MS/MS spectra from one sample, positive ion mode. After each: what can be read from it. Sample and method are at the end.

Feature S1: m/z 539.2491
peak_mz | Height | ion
263.1396 | 100 | C14H19N2O3+
70.0656 | 98 | C4H8N+
539.2457 | 17 | C28H35N4O7+ (precursor)
249.1243 | 11 | C13H17N2O3+
89.0599 | 11 | 
477.2475 | 9 | 
120.0810 | 9 | C8H10N+
231.1139 | 7 | C13H15N2O2+
186.0939 | 5 | 
133.0855 | 5 | 
461.8011 | 4 | 
194.2198 | 4 | 
102.0549 | 4 | 
236.1163 | 4 | 
81.0701 | 4 | 
121.0649 | 4 | 
167.0702 | 4 | 
98.9309 | 3 | 
62.0299 | 3 | 
Likely formula C28H34N4O7 ([M+H]+, ion C28H35N4O7+). Estimated probability 0.97. RT = 191 s.
Structure candidates for C28H34N4O7 [M+H]+, most likely first: NC(CCC(=O)O)C(=O)NC(Cc1ccccc1)C(=O)N1CCCC1C(=O)NC(Cc1ccccc1)C(=O)O (in silico): 0.21; other: 0.79

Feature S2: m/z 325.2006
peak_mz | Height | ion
325.1994 | 100 | C18H29O5+ (precursor)
71.0495 | 55 | C4H7O+
99.0441 | 32 | C5H7O2+
125.0964 | 26 | C8H13O+
127.1118 | 24 | C8H15O+
123.0806 | 21 | C8H11O+
155.1068 | 21 | C9H15O2+
109.0650 | 19 | C7H9O+
107.0854 | 19 | C8H11+
93.0700 | 16 | C7H9+
307.1865 | 16 | 
133.1012 | 15 | C10H13+
95.0856 | 15 | C7H11+
289.1796 | 15 | C18H25O3+ loss of 2 H2O
137.0963 | 14 | C9H13O+
111.0800 | 14 | C7H11O+
119.0861 | 14 | C9H11+
81.0701 | 13 | C6H9+
153.0914 | 13 | C9H13O2+
99.0805 | 13 | C6H11O+
109.1011 | 12 | C8H13+
149.0964 | 11 | C10H13O+
97.0651 | 11 | C6H9O+
135.0805 | 11 | C9H11O+
151.1117 | 10 | C10H15O+
85.0648 | 10 | C5H9O+
121.1011 | 10 | C9H13+
141.0911 | 10 | C8H13O2+
Likely formula C18H28O5 ([M+H]+, ion C18H29O5+). Estimated probability 0.75. RT = 207 s

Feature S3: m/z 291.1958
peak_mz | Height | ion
291.1958 | 100 | C18H27O3+ (precursor)
147.1169 | 94 | C11H15+
99.0442 | 69 | 
273.1853 | 64 | C18H25O2+ loss of H2O
205.1225 | 49 | 
135.0806 | 48 | C9H11O+
163.1121 | 43 | C11H15O+
145.1012 | 41 | C11H13+
233.1540 | 40 | C15H21O2+ loss of C3H6O
137.0961 | 39 | C9H13O+
109.1013 | 32 | C8H13+
133.1013 | 29 | C10H13+
109.0649 | 28 | C7H9O+
119.0857 | 27 | C9H11+
107.0855 | 27 | C8H11+
215.1435 | 27 | C15H19O+ loss of C3H8O2
123.0805 | 26 | C8H11O+
93.0700 | 26 | C7H9+
71.0495 | 23 | C4H7O+
121.1013 | 23 | C9H13+
105.0699 | 23 | C8H9+
255.1740 | 23 | C18H23O+ loss of 2 H2O
187.1116 | 21 | 
149.0963 | 20 | C10H13O+
81.0702 | 19 | C6H9+
95.0857 | 18 | C7H11+
157.1014 | 16 | C12H13+
121.0651 | 16 | C8H9O+
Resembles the [M+H-2H2O]+ spectrum of Dihydroartemisinin (CC1CCC2C(C)C(O)OC3OC4(C)CCC1C32OO4, m/z 249.1485); the precursor differs by +C3H6. Ion formula C18H27O3+. The link is tentative. RT = 201 s

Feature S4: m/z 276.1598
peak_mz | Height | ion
276.1601 | 100 | C16H22NO3+ (precursor)
194.0814 | 21 | C10H12NO3+ loss of C6H10
170.0814 | 14 | C8H12NO3+
107.0857 | 14 | C8H11+
168.0657 | 9 | C8H10NO3+
246.1129 | 5 | C14H16NO3+ loss of C2H6
79.0545 | 4 | C6H7+
108.0445 | 4 | C6H6NO+
91.0544 | 3 | C7H7+
155.0579 | 3 | C7H9NO3+•
234.1127 | 2 | C13H16NO3+ loss of C3H6
190.0858 | 2 | C11H12NO2+ loss of C5H10O
105.0701 | 2 | C8H9+
169.0733 | 2 | 
140.0707 | 2 | C7H10NO2+
109.0650 | 2 | C7H9O+
138.0547 | 2 | C7H8NO2+
230.1174 | 2 | C14H16NO2+ loss of C2H6O
244.1344 | 1 | C15H18NO2+ loss of CH4O
125.0471 | 1 | 
110.0605 | 1 | C6H8NO+
258.1931 | 1 | 
245.1414 | 1 | 
109.1012 | 1 | C8H13+
123.0801 | 1 | C8H11O+
148.1204 | 1 | 
180.0659 | 1 | 
190.1310 | 1 | 
Ion formula C16H22NO3+; adduct and structure open. Estimated probability 0.90. RT = 191 s

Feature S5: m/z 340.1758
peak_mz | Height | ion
180.0656 | 100 | C9H10NO3+
169.0735 | 61 | C8H11NO3+•
226.0712 | 56 | C10H12NO5+
154.0499 | 5 | C7H8NO3+
196.0969 | 4 | 
Likely formula C17H25NO6 ([M+H]+, ion C17H26NO6+). Estimated probability 0.92. RT = 185 s

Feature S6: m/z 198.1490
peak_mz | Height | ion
198.1490 | 100 | C11H20NO2+ (precursor)
86.0602 | 66 | C4H8NO+
98.0601 | 12 | C5H8NO+
95.0856 | 9 | C7H11+
100.0758 | 4 | C5H10NO+ loss of C6H10O
91.0544 | 3 | 
180.1384 | 2 | 
Ion formula C11H20NO2+; adduct and structure open. Estimated probability 1.00. RT = 206 s

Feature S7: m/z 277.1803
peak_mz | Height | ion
125.0598 | 100 | C7H9O2+
109.1013 | 60 | C8H13+
277.1804 | 29 | C17H25O3+ (precursor)
137.0962 | 26 | C9H13O+
147.1169 | 21 | C11H15+
133.1013 | 18 | C10H13+
259.1697 | 17 | C17H23O2+ loss of H2O
107.0855 | 13 | C8H11+
81.0702 | 13 | C6H9+
93.0699 | 12 | C7H9+
97.0648 | 11 | C6H9O+
139.0753 | 10 | C8H11O2+
67.0546 | 10 | C5H7+
149.0962 | 9 | C10H13O+
105.0699 | 9 | C8H9+
159.1171 | 9 | C12H15+
119.0856 | 8 | C9H11+
111.0805 | 8 | C7H11O+
69.0703 | 8 | C5H9+
145.1014 | 7 | C11H13+
121.1013 | 7 | C9H13+
95.0857 | 7 | C7H11+
157.1013 | 7 | C12H13+
109.0648 | 7 | C7H9O+
199.1480 | 6 | C15H19+ loss of C2H6O3
121.0649 | 6 | C8H9O+
191.1065 | 6 | C12H15O2+ loss of C5H10O
241.1579 | 6 | 
Ion formula C17H25O3+; adduct and structure open. Estimated probability 1.00. RT = 189 s

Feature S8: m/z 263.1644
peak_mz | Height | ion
127.1119 | 100 | C8H15O+
263.1638 | 67 | C16H23O3+ (precursor)
155.1068 | 55 | C9H15O2+
71.0495 | 40 | C4H7O+
245.1541 | 39 | C16H21O2+ loss of H2O
177.0912 | 33 | C11H13O2+ loss of C5H10O
159.0806 | 25 | C11H11O+
203.1048 | 21 | 
133.1013 | 20 | C10H13+
173.0966 | 20 | C12H13O+ loss of C4H10O2
147.1166 | 19 | C11H15+
107.0856 | 19 | C8H11+
217.1588 | 16 | C15H21O+ loss of CH2O2
81.0701 | 16 | C6H9+
131.0858 | 16 | C10H11+
109.0650 | 16 | C7H9O+
227.1423 | 16 | 
217.0738 | 15 | 
93.0700 | 15 | C7H9+
139.0361 | 15 | 
175.1115 | 15 | C12H15O+ loss of C4H8O2
149.0963 | 15 | C10H13O+
151.1122 | 15 | C10H15O+
165.1275 | 13 | C11H17O+ loss of C5H6O2
157.1010 | 13 | C12H13+
95.0856 | 12 | C7H11+
109.1012 | 12 | C8H13+
97.0285 | 12 | C5H5O2+
Ion formula C16H23O3+; adduct and structure open. Estimated probability 1.00. RT = 212 s

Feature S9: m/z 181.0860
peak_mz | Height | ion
135.0805 | 100 | C9H11O+ loss of CH2O2
163.0755 | 48 | C10H11O2+ loss of H2O
99.0441 | 42 | C5H7O2+ loss of C5H6O
181.0860 | 38 | C10H13O3+ (precursor)
121.0649 | 24 | C8H9O+ loss of C2H4O2
107.0856 | 16 | C8H11+ loss of C2H2O3
93.0700 | 11 | 
107.0492 | 9 | 
121.1012 | 7 | 
95.0492 | 6 | 
117.0699 | 6 | 
79.0545 | 5 | 
71.0495 | 5 | C4H7O+
91.0543 | 3 | 
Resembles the [M+H]+ spectrum of Phloroglucinol (Oc1cc(O)cc(O)c1, m/z 127.0390); the precursor differs by +C4H6. So [M+H]+ of C10H12O3. The link is tentative. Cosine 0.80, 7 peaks. RT = 210 s

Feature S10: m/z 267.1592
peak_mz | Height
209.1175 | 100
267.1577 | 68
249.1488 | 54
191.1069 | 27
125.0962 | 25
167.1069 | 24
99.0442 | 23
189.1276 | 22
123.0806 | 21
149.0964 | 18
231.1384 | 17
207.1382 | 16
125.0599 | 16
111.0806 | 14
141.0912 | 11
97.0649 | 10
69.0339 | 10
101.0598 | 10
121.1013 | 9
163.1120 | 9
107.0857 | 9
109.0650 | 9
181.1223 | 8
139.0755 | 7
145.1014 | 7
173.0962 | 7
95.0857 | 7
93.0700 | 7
Not annotated. RT = 177 s

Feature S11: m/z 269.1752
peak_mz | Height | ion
183.1018 | 100 | C10H15O3+ loss of C5H10O
233.1540 | 35 | C15H21O2+ loss of 2 H2O
123.0805 | 29 | C8H11O+
127.1118 | 24 | C8H15O+
165.0912 | 17 | C10H13O2+
269.1740 | 17 | C15H25O4+ (precursor)
137.0962 | 16 | C9H13O+
155.1069 | 12 | C9H15O2+
119.0856 | 12 | C9H11+
145.1013 | 12 | C11H13+
251.1641 | 9 | C15H23O3+ loss of H2O
69.0338 | 8 | C4H5O+
121.1012 | 8 | C9H13+
71.0495 | 8 | C4H7O+
147.0807 | 7 | C10H11O+
109.1012 | 6 | C8H13+
205.1589 | 5 | C14H21O+ loss of CH2O2 + H2O
163.1121 | 5 | C11H15O+
105.0702 | 4 | C8H9+
191.1431 | 4 | C13H19O+ loss of C2H6O3
93.0700 | 4 | 
153.0912 | 4 | 
187.1481 | 4 | 
107.0856 | 4 | 
81.0700 | 4 | 
95.0856 | 3 | 
125.0964 | 3 | 
215.1439 | 3 | 
Ion formula C15H25O4+; adduct and structure open. Estimated probability 1.00. RT = 198 s

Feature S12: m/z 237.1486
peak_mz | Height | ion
237.1480 | 100 | C14H21O3+ (precursor)
139.0755 | 80 | C8H11O2+ loss of C6H10O
151.0756 | 54 | C9H11O2+ loss of C5H10O
99.0806 | 33 | 
219.1380 | 32 | C14H19O2+ loss of H2O
127.1118 | 22 | 
123.0805 | 20 | C8H11O+
71.0496 | 16 | C4H7O+
95.0855 | 16 | C7H11+
149.0963 | 15 | C10H13O+ loss of C4H8O2
109.0649 | 12 | C7H9O+
121.1012 | 10 | C9H13+
93.0700 | 9 | C7H9+
173.1326 | 9 | 
107.0856 | 8 | C8H11+
81.0701 | 8 | C6H9+
137.0599 | 8 | C8H9O2+
131.0854 | 7 | C10H11+
191.1427 | 7 | C13H19O+ loss of CH2O2
109.1015 | 7 | C8H13+
151.1120 | 7 | C10H15O+ loss of C4H6O2
119.0858 | 7 | C9H11+
121.0650 | 6 | C8H9O+
159.1169 | 6 | C12H15+ loss of C2H6O3
155.1068 | 6 | 
163.0758 | 5 | C10H11O2+ loss of C4H10O
133.1017 | 5 | C10H13+
69.0340 | 5 | C4H5O+
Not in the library, but it fragments like 1,7,7-Trimethyl-1,2,3,3a,5a,6,7,8-Octahydrocyclopenta[c]pentalene-4-Carboxylic Acid (CC1CCC2C(C(=O)O)=CC3CC(C)(C)CC132) offset by +1.9793 = +O -CH2. Likely C14H20O3, observed as [M+H]+. The formula is firmer than the structure. RT = 196 s

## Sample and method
Organism or sample type: Homo sapiens
Mass spectrometer: Q Exactive
Sample metadata: clinical group: Staphylococcus aureus device infection; material: saliva swab; extract: methanol-water (4:1); time: day 33; method: C18 reverse phase, positive ESI, Q Exactive; treatment: bacteriophage therapy with antibiotics
Project: Bacteriophage
